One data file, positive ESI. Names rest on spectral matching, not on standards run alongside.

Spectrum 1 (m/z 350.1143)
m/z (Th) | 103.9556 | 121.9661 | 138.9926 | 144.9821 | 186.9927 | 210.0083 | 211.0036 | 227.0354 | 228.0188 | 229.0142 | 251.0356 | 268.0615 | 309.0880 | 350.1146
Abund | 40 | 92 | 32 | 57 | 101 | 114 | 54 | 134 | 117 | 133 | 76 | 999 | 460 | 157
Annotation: No annotation. Elutes at 5.5 min.

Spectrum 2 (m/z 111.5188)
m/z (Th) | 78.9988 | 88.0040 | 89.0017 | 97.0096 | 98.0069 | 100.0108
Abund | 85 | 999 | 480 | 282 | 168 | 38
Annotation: No confident match or formula. Elutes at 5.7 min.

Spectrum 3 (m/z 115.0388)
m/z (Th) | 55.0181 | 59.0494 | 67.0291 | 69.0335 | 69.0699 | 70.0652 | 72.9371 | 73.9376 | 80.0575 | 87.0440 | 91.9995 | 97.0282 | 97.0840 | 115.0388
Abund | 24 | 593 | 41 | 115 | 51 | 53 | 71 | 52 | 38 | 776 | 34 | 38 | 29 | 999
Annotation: Likely formula C5H6O3 ([M+H]+, ion C5H7O3+). Confidence 0.94. Elutes at 6.2 min.
Structure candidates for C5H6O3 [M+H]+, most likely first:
  glutaric anhydride, O=C1CCCC(=O)O1, p=8%
  3,3-dimethyloxetane-2,4-dione, CC1(C)C(=O)OC1=O, p=6%
  Methylsuccinic anhydride, CC1CC(=O)OC1=O, p=5%
  CC1=C(O)C(=O)CO1, p=4%
  other, p=77%
Assigned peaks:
  59.0494 C3H7O+ (loss of C2O2)
  69.0335 C4H5O+ (loss of CH2O2)
  87.0440 C4H7O2+ (loss of CO)
  97.0282 C5H5O2+ (loss of H2O)
  115.0388 C5H7O3+ (precursor)

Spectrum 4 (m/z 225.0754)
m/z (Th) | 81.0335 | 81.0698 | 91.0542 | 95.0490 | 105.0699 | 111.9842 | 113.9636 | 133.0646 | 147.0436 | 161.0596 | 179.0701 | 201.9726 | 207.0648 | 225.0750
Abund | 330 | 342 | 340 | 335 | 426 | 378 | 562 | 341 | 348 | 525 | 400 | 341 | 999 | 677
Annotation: The ion is C11H13O5+. Confidence 1.00. Elutes at 6.2 min.
Structure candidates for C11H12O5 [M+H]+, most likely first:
  Trinexapac, O=C1CC(C(=O)O)CC(=O)C1=C(O)C1CC1, p=24%
  Massarilactone H, C=C1OC(=O)C2=C1OC(C=CC)C(O)C2O, p=4%
  Eutypellin A, O=CC=CC=C1C(=O)OC(C=CCO)C1O, p=4%
  other, p=68%
Assigned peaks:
  81.0335 C5H5O+
  81.0698 C6H9+
  91.0542 C7H7+
  95.0490 C6H7O+
  105.0699 C8H9+
  133.0646 C9H9O+ (loss of C2H4O4)
  147.0436 C9H7O2+ (loss of C2H6O3)
  161.0596 C10H9O2+ (loss of CH2O2 + H2O)
  179.0701 C10H11O3+ (loss of CH2O2)
  207.0648 C11H11O4+ (loss of H2O)
  225.0750 C11H13O5+ (precursor)

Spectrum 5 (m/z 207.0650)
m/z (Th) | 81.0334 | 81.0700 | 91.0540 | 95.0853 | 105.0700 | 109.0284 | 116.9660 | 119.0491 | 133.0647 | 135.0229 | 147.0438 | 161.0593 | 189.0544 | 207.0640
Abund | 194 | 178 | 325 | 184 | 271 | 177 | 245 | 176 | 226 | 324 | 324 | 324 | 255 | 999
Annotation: The ion is C11H11O4+. Confidence 0.99. Elutes at 6.9 min.
Assigned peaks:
  81.0334 C5H5O+
  91.0540 C7H7+
  105.0700 C8H9+
  109.0284 C6H5O2+ (loss of C5H6O2)
  119.0491 C8H7O+ (loss of C3H4O3)
  133.0647 C9H9O+ (loss of C2H2O3)
  147.0438 C9H7O2+ (loss of C2H4O2)
  161.0593 C10H9O2+ (loss of CH2O2)
  189.0544 C11H9O3+ (loss of H2O)
  207.0640 C11H11O4+ (precursor)

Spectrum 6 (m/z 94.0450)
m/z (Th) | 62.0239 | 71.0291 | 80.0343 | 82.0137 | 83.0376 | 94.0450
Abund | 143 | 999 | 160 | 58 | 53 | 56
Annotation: Unknown. Elutes at 5.7 min.

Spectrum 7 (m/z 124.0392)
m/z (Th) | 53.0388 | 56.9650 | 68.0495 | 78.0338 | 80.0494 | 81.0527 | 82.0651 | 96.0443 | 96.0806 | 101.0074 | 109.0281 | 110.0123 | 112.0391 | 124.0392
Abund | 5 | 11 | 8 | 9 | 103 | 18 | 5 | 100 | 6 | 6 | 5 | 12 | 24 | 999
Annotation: Formula C6H5NO2, ion [M+H]+. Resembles nicotinic acid (O=C(O)c1cccnc1) but not peak for peak; possibly an isomer. The spectrum does not separate it from Isonicotinic acid (O=C(O)c1ccncc1). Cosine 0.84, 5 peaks. Elutes at 7.3 min.
Assigned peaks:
  53.0388 C4H5+ (loss of C2HNO2)
  68.0495 C4H6N+ (loss of C2O2)
  78.0338 C5H4N+ (loss of CH2O2)
  80.0494 C5H6N+ (loss of CO2)
  96.0443 C5H6NO+ (loss of CO)
  124.0392 C6H6NO2+ (precursor)

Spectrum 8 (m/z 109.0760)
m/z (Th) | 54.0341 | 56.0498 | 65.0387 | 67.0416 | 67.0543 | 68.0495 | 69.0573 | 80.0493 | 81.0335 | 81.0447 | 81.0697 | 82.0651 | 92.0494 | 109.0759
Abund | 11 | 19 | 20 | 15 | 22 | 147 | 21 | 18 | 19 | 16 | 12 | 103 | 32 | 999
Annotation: The ion is C6H9N2+. Likely class: Organonitrogen compounds. Confidence 1.00. Elutes at 5.4 min.
Assigned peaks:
  54.0341 C3H4N+ (loss of C3H5N)
  56.0498 C3H6N+ (loss of C3H3N)
  65.0387 C5H5+ (loss of CH4N2)
  67.0543 C5H7+ (loss of CH2N2)
  68.0495 C4H6N+ (loss of C2H3N)
  80.0493 C5H6N+ (loss of CH3N)
  81.0447 C4H5N2+ (loss of C2H4)
  82.0651 C5H8N+ (loss of HCN)
  92.0494 C6H6N+ (loss of NH3)
  109.0759 C6H9N2+ (precursor)

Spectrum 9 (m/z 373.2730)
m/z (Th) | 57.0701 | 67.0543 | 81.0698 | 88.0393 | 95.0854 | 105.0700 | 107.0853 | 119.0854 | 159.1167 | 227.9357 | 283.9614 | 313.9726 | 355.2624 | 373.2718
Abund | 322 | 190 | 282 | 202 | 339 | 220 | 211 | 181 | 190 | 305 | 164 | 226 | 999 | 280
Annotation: The ion is C24H37O3+. Likely class: Steroids and steroid derivatives. Confidence 1.00. Elutes at 5.8 min.
Assigned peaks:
  57.0701 C4H9+
  67.0543 C5H7+
  81.0698 C6H9+
  95.0854 C7H11+
  105.0700 C8H9+
  107.0853 C8H11+
  119.0854 C9H11+
  159.1167 C12H15+
  355.2624 C24H35O2+ (loss of H2O)
  373.2718 C24H37O3+ (precursor)

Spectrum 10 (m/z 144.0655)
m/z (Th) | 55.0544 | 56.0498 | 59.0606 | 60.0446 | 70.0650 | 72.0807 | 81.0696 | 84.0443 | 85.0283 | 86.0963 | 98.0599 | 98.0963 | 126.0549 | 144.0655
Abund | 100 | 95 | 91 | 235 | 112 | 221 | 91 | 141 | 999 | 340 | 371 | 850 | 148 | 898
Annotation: The ion is C6H10NO3+. Confidence 0.93. Elutes at 5.5 min.
Assigned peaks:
  55.0544 C4H7+ (loss of C2H3NO3)
  56.0498 C3H6N+ (loss of C3H4O3)
  60.0446 C2H6NO+ (loss of C4H4O2)
  70.0650 C4H8N+ (loss of C2H2O3)
  72.0807 C4H10N+ (loss of C2O3)
  84.0443 C4H6NO+ (loss of C2H4O2)
  85.0283 C4H5O2+ (loss of C2H5NO)
  98.0599 C5H8NO+ (loss of CH2O2)
  126.0549 C6H8NO2+ (loss of H2O)
  144.0655 C6H10NO3+ (precursor)

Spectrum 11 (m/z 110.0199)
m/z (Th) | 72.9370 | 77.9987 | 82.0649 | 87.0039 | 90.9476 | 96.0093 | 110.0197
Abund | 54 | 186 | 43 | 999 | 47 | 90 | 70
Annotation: Unassigned. Elutes at 5.8 min.

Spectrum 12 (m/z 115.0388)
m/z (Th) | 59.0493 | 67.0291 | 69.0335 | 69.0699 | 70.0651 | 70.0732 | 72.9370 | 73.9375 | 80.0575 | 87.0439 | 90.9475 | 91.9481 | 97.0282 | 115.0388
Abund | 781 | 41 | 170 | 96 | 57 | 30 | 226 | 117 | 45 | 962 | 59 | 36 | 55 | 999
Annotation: Likely formula C5H6O3 ([M+H]+, ion C5H7O3+). Confidence 0.90. Elutes at 6.6 min.
Assigned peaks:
  59.0493 C3H7O+ (loss of C2O2)
  69.0335 C4H5O+ (loss of CH2O2)
  87.0439 C4H7O2+ (loss of CO)
  97.0282 C5H5O2+ (loss of H2O)
  115.0388 C5H7O3+ (precursor)

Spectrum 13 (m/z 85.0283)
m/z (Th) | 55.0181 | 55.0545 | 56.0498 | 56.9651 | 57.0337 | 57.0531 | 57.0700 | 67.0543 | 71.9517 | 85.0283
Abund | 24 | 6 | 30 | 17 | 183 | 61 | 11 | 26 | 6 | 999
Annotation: The ion is C4H5O2+. May be an in-source fragment. Confidence 0.97. Elutes at 6.6 min.
Assigned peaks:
  55.0181 C3H3O+ (loss of CH2O)
  57.0337 C3H5O+ (loss of CO)
  85.0283 C4H5O2+ (precursor)

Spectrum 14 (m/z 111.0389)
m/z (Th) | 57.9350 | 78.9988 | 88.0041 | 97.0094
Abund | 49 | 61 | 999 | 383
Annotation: Unassigned. Elutes at 5.7 min.

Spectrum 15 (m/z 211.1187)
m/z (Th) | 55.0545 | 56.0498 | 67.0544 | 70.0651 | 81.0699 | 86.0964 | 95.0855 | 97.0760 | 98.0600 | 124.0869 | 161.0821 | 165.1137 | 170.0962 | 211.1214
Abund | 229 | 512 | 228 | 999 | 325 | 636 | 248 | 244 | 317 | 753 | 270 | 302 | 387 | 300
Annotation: Ion formula probably C9H15N4O2+. Confidence 0.51. Elutes at 5.3 min.
Assigned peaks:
  55.0545 C4H7+
  56.0498 C3H6N+
  67.0544 C5H7+
  70.0651 C4H8N+
  81.0699 C6H9+
  86.0964 C5H12N+
  95.0855 C7H11+
  97.0760 C5H9N2+
  98.0600 C5H8NO+
  124.0869 C6H10N3+ (loss of C3H5NO2)
  161.0821 C8H9N4+ (loss of CH6O2)
  165.1137 C8H13N4+ (loss of CH2O2)

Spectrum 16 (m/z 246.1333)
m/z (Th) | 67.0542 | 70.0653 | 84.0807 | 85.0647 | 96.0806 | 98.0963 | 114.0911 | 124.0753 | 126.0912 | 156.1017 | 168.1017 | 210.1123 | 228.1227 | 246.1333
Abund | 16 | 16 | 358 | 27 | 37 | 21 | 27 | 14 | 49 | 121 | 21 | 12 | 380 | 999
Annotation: The ion is C11H20NO5+. Confidence 0.99. Elutes at 5.7 min.
Assigned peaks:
  67.0542 C5H7+
  70.0653 C4H8N+
  84.0807 C5H10N+
  85.0647 C5H9O+
  96.0806 C6H10N+
  98.0963 C6H12N+
  114.0911 C6H12NO+
  126.0912 C7H12NO+
  156.1017 C8H14NO2+ (loss of C3H6O3)
  168.1017 C9H14NO2+ (loss of C2H6O3)
  228.1227 C11H18NO4+ (loss of H2O)
  246.1333 C11H20NO5+ (precursor)

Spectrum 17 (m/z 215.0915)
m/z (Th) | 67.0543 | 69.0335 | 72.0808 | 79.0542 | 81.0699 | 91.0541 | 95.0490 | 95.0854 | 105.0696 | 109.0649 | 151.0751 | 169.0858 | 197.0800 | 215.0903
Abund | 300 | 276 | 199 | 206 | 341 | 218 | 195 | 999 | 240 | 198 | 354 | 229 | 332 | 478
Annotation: Level 4: C10H14O5 | [M+H]+. Elutes at 6.7 min.
Assigned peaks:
  67.0543 C5H7+
  69.0335 C4H5O+
  79.0542 C6H7+
  81.0699 C6H9+
  91.0541 C7H7+
  95.0490 C6H7O+
  95.0854 C7H11+
  105.0696 C8H9+
  109.0649 C7H9O+
  151.0751 C9H11O2+ (loss of CH2O2 + H2O)
  169.0858 C9H13O3+ (loss of CH2O2)
  197.0800 C10H13O4+ (loss of H2O)
  215.0903 C10H15O5+ (precursor)

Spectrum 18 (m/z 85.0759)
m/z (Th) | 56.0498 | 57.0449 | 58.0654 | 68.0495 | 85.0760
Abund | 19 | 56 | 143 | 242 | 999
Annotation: The ion is C4H9N2+. Confidence 1.00. Elutes at 5.4 min.
Structure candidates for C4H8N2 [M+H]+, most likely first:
  4-aminobutanenitrile, N#CCCCN, p=11%
  3,4-dihydro-2H-pyrrol-5-amine, NC1=NCCC1, p=4%
  other, p=85%
Assigned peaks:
  56.0498 C3H6N+ (loss of CH3N)
  57.0449 C2H5N2+ (loss of C2H4)
  58.0654 C3H8N+ (loss of HCN)
  68.0495 C4H6N+ (loss of NH3)
  85.0760 C4H9N2+ (precursor)

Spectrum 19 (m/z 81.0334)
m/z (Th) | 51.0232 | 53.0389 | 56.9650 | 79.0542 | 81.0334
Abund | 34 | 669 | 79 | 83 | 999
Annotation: The ion is C5H5O+. Confidence 1.00. Elutes at 6.9 min.
Assigned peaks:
  51.0232 C4H3+ (loss of CH2O)
  53.0389 C4H5+ (loss of CO)
  81.0334 C5H5O+ (precursor)

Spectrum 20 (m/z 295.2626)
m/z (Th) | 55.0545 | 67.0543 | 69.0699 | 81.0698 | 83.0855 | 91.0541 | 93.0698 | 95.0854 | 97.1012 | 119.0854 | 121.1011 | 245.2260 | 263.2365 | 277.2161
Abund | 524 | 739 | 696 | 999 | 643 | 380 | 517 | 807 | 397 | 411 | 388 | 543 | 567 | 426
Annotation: The ion is C19H35O2+. Likely class: Fatty Acyls. Confidence 1.00. Elutes at 6.7 min.
Assigned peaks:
  55.0545 C4H7+
  67.0543 C5H7+
  69.0699 C5H9+
  81.0698 C6H9+
  83.0855 C6H11+
  91.0541 C7H7+
  93.0698 C7H9+
  95.0854 C7H11+
  97.1012 C7H13+
  119.0854 C9H11+
  121.1011 C9H13+
  245.2260 C18H29+ (loss of CH6O2)
  263.2365 C18H31O+ (loss of CH4O)

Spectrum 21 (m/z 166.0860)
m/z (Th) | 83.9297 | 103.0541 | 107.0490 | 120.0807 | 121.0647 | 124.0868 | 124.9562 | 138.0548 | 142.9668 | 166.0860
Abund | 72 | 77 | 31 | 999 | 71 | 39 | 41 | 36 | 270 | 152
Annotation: The ion is C9H12NO2+. Confidence 1.00. Elutes at 6.0 min.
Assigned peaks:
  103.0541 C8H7+ (loss of CH5NO2)
  120.0807 C8H10N+ (loss of CH2O2)
  121.0647 C8H9O+ (loss of CH3NO)
  166.0860 C9H12NO2+ (precursor)

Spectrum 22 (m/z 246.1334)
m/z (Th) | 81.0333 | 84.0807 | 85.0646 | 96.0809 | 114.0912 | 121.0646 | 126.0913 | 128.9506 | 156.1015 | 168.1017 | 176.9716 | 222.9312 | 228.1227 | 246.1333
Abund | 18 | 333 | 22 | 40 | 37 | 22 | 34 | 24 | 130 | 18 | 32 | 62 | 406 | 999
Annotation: The ion is C11H20NO5+. Confidence 0.99. Elutes at 6.3 min.
Assigned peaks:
  81.0333 C5H5O+
  84.0807 C5H10N+
  85.0646 C5H9O+
  96.0809 C6H10N+
  114.0912 C6H12NO+
  121.0646 C8H9O+
  126.0913 C7H12NO+
  156.1015 C8H14NO2+ (loss of C3H6O3)
  168.1017 C9H14NO2+ (loss of C2H6O3)
  228.1227 C11H18NO4+ (loss of H2O)
  246.1333 C11H20NO5+ (precursor)

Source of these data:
Organism or sample type: Mus musculus
MS platform: Q Exactive
Preparation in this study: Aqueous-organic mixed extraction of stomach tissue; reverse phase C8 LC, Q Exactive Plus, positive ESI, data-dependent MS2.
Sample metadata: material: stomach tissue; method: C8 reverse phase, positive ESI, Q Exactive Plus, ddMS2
Data set: Mice GIMap Stomach Positive
MassIVE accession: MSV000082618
